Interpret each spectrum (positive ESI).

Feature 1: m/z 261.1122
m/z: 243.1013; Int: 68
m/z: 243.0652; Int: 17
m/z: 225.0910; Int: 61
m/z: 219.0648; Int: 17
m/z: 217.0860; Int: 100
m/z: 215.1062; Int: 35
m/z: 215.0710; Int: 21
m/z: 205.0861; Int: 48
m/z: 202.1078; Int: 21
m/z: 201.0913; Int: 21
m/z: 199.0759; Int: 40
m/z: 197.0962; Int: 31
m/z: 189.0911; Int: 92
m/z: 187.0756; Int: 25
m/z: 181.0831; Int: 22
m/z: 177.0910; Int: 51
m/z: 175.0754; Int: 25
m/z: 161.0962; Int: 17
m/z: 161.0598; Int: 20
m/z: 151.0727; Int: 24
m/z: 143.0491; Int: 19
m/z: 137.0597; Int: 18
Composition C15H17O4+; not identified further. Eluted at 139 s.
Fragment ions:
- 137.0597 C8H9O2+
- 143.0491 C10H7O+
- 161.0598 C10H9O2+
- 161.0962 C11H13O+
- 175.0754 C11H11O2+ (loss of C4H6O2)
- 177.0910 C11H13O2+ (loss of C4H4O2)
- 187.0756 C12H11O2+ (loss of C3H6O2)
- 189.0911 C12H13O2+ (loss of C3H4O2)
- 197.0962 C14H13O+ (loss of CH2O2 + H2O)
- 199.0759 C13H11O2+ (loss of C2H6O2)
- 201.0913 C13H13O2+ (loss of C2H4O2)
- 205.0861 C12H13O3+ (loss of C3H4O)
- 215.0710 C13H11O3+ (loss of C2H6O)
- 215.1062 C14H15O2+ (loss of CH2O2)
- 217.0860 C13H13O3+ (loss of C2H4O)
- 219.0648 C12H11O4+ (loss of C3H6)
- 225.0910 C15H13O2+ (loss of 2 H2O)
- 243.1013 C15H15O3+ (loss of H2O)

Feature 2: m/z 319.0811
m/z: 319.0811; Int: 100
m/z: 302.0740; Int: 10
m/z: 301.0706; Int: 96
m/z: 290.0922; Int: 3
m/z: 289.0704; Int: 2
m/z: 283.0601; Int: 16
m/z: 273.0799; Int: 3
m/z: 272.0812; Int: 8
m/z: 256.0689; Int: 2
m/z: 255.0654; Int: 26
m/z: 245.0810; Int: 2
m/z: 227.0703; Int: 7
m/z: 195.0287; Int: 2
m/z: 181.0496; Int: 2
C16H15O7+; most likely C16H14O7 as [M+H]+. No structure assigned. Eluted at 158 s.
Fragment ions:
- 227.0703 C14H11O3+ (loss of C2H4O4)
- 255.0654 C15H11O4+ (loss of CH2O2 + H2O)
- 283.0601 C16H11O5+ (loss of 2 H2O)
- 301.0706 C16H13O6+ (loss of H2O)
- 319.0811 C16H15O7+ (precursor)

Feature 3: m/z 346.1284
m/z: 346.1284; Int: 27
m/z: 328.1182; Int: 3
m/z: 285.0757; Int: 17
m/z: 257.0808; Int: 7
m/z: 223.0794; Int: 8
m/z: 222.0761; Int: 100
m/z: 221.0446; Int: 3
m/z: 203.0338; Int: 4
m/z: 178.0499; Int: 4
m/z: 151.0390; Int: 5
C18H20NO6+; most likely C18H19NO6 as [M+H]+. No structure assigned. Eluted at 167 s.
Fragment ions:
- 151.0390 C8H7O3+
- 178.0499 C9H8NO3+
- 222.0761 C11H12NO4+
- 257.0808 C15H13O4+ (loss of C3H7NO2)
- 285.0757 C16H13O5+ (loss of C2H7NO)
- 346.1284 C18H20NO6+ (precursor)

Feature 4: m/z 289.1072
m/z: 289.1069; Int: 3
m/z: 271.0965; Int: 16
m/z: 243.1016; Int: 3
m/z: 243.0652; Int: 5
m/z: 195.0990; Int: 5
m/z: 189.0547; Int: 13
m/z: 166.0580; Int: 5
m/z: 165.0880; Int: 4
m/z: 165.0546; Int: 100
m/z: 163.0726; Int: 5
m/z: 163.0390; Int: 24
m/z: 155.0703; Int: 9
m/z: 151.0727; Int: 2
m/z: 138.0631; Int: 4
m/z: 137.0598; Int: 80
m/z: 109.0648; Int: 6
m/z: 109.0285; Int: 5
Composition C16H17O5+; not identified further. Eluted at 172 s.
Fragment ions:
- 109.0285 C6H5O2+
- 109.0648 C7H9O+
- 137.0598 C8H9O2+
- 155.0703 C8H11O3+
- 163.0390 C9H7O3+
- 165.0546 C9H9O3+
- 189.0547 C11H9O3+
- 243.0652 C14H11O4+ (loss of C2H6O)
- 271.0965 C16H15O4+ (loss of H2O)
- 289.1069 C16H17O5+ (precursor)

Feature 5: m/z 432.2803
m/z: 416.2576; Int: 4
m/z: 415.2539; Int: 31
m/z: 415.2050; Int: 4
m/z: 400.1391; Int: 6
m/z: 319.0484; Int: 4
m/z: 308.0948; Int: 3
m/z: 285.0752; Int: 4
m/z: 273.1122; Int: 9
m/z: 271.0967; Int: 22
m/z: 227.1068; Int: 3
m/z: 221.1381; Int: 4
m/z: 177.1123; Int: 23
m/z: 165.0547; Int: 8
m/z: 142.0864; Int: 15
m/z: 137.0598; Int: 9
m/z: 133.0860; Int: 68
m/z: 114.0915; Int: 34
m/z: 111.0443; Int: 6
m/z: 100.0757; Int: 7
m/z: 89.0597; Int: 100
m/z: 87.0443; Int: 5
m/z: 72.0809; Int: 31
Composition C18H42NO10+; not identified further. Likely class: Organooxygen compounds. Eluted at 172 s.
Fragment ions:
- 87.0443 C4H7O2+
- 89.0597 C4H9O2+
- 111.0443 C6H7O2+
- 133.0860 C6H13O3+
- 137.0598 C8H9O2+
- 165.0547 C9H9O3+
- 177.1123 C8H17O4+
- 415.2539 C18H39O10+ (loss of NH3)

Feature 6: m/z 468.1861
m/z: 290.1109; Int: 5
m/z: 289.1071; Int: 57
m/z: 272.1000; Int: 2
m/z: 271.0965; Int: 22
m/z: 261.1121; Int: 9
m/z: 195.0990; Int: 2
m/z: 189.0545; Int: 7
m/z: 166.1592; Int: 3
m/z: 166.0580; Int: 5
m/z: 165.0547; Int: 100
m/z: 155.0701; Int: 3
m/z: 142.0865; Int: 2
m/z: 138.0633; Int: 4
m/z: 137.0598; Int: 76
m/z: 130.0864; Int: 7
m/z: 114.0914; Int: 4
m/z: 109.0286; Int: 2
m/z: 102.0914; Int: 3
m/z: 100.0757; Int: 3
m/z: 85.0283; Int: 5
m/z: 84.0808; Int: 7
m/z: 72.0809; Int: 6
C22H30NO10+; most likely C22H26O10 as [M+NH4]+. No structure assigned. Eluted at 173 s.
Fragment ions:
- 85.0283 C4H5O2+
- 137.0598 C8H9O2+
- 165.0547 C9H9O3+
- 189.0545 C11H9O3+
- 261.1121 C15H17O4+
- 271.0965 C16H15O4+
- 289.1071 C16H17O5+

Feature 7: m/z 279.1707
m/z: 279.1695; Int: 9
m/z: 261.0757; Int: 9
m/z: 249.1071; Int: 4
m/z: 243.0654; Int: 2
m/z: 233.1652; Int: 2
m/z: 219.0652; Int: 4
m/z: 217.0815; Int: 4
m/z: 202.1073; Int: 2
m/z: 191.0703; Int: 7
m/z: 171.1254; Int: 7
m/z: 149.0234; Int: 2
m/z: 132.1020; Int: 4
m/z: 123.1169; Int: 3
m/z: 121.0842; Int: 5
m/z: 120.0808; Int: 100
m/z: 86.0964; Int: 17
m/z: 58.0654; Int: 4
Level 3: C15H22N2O3 | [M+H]+ | H-Phe-Leu-OH or isomer | CC(C)CC(NC(=O)C(N)Cc1ccccc1)C(=O)O The isomer Phenylalanylisoleucine (CCC(C)C(NC(=O)C(N)Cc1ccccc1)C(=O)O) fits about as well. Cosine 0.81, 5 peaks. Eluted at 174 s.
Fragment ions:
- 86.0964 C5H12N+
- 120.0808 C8H10N+
- 132.1020 C6H14NO2+
- 233.1652 C14H21N2O+ (loss of CH2O2)
- 279.1695 C15H23N2O3+ (precursor)

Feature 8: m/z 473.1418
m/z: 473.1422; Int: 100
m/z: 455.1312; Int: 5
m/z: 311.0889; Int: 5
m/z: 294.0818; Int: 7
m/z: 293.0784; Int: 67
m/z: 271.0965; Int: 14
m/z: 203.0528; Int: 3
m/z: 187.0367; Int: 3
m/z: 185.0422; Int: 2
C22H26NaO10+; most likely C22H26O10 as [M+Na]+. No structure assigned. Eluted at 175 s.
Fragment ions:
- 187.0367 C9H8NaO3+
- 203.0528 C6H12NaO6+
- 271.0965 C16H15O4+
- 293.0784 C16H14NaO4+
- 311.0889 C16H16NaO5+
- 455.1312 C22H24NaO9+ (loss of H2O)
- 473.1422 C22H26NaO10+ (precursor)

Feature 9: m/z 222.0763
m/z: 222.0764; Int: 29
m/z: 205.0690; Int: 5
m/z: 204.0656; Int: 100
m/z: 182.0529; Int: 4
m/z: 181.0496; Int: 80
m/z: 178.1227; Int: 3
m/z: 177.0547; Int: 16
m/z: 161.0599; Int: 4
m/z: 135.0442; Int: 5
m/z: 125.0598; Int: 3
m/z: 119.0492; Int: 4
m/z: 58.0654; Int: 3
Best ion formula, uncertain: C11H12NO4+. Eluted at 179 s.
Fragment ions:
- 135.0442 C8H7O2+ (loss of C3H5NO2)
- 177.0547 C10H9O3+ (loss of CH3NO)
- 181.0496 C9H9O4+ (loss of C2H3N)
- 204.0656 C11H10NO3+ (loss of H2O)
- 222.0764 C11H12NO4+ (precursor)

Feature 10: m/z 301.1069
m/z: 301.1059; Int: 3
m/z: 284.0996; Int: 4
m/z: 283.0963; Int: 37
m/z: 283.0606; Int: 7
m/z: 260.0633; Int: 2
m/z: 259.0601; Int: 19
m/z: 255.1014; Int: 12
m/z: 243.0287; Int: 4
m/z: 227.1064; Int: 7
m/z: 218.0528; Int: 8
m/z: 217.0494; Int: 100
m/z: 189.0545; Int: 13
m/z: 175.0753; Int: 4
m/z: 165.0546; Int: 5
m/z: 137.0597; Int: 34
Composition C17H17O5+; not identified further. Eluted at 188 s.
Fragment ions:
- 137.0597 C8H9O2+
- 165.0546 C9H9O3+
- 175.0753 C11H11O2+
- 189.0545 C11H9O3+
- 217.0494 C12H9O4+ (loss of C5H8O)
- 227.1064 C15H15O2+ (loss of C2H2O3)
- 243.0287 C13H7O5+ (loss of C4H10)
- 255.1014 C16H15O3+ (loss of CH2O2)
- 259.0601 C14H11O5+ (loss of C3H6)
- 283.0963 C17H15O4+ (loss of H2O)
- 301.1059 C17H17O5+ (precursor)

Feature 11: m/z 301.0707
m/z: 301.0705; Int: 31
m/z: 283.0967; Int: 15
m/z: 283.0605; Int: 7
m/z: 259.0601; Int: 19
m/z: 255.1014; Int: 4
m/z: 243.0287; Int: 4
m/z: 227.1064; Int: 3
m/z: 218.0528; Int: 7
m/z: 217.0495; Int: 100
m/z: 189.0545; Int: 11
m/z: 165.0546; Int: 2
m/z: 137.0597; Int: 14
Composition C16H13O6+; not identified further. Eluted at 189 s.
Fragment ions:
- 137.0597 C8H9O2+
- 189.0545 C11H9O3+
- 217.0495 C12H9O4+ (loss of C4H4O2)
- 243.0287 C13H7O5+ (loss of C3H6O)
- 259.0601 C14H11O5+ (loss of C2H2O)
- 283.0605 C16H11O5+ (loss of H2O)
- 301.0705 C16H13O6+ (precursor)

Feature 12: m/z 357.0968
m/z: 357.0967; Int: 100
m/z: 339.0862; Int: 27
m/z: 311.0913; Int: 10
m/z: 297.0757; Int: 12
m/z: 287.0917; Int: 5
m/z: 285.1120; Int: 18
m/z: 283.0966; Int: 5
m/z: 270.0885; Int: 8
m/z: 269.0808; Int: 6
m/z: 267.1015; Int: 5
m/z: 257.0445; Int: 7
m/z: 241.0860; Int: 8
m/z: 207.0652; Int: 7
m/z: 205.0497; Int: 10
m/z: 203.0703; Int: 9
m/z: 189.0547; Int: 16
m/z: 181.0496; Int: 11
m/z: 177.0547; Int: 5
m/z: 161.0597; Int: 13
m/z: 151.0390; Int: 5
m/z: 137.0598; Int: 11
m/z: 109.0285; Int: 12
Composition C19H17O7+; not identified further. Eluted at 191 s.
Fragment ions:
- 109.0285 C6H5O2+
- 137.0598 C8H9O2+
- 151.0390 C8H7O3+
- 161.0597 C10H9O2+
- 177.0547 C10H9O3+
- 181.0496 C9H9O4+
- 189.0547 C11H9O3+
- 203.0703 C12H11O3+
- 205.0497 C11H9O4+
- 207.0652 C11H11O4+
- 241.0860 C15H13O3+
- 257.0445 C14H9O5+
- 267.1015 C17H15O3+ (loss of C2H2O4)
- 269.0808 C16H13O4+ (loss of C3H4O3)
- 270.0885 C16H14O4+•
- 283.0966 C17H15O4+ (loss of C2H2O3)
- 285.1120 C17H17O4+ (loss of C2O3)
- 287.0917 C16H15O5+ (loss of C3H2O2)
- 297.0757 C17H13O5+ (loss of C2H4O2)
- 311.0913 C18H15O5+ (loss of CH2O2)
- 339.0862 C19H15O6+ (loss of H2O)
- 357.0967 C19H17O7+ (precursor)

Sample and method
Species: Alternaria
Mass spectrometer: Q Exactive
Study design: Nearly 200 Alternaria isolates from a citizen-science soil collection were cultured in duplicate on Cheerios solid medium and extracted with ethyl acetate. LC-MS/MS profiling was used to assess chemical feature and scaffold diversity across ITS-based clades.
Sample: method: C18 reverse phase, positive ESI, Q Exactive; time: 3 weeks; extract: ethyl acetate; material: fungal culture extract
Data set: Chemical and Genetic Fungal Diversity
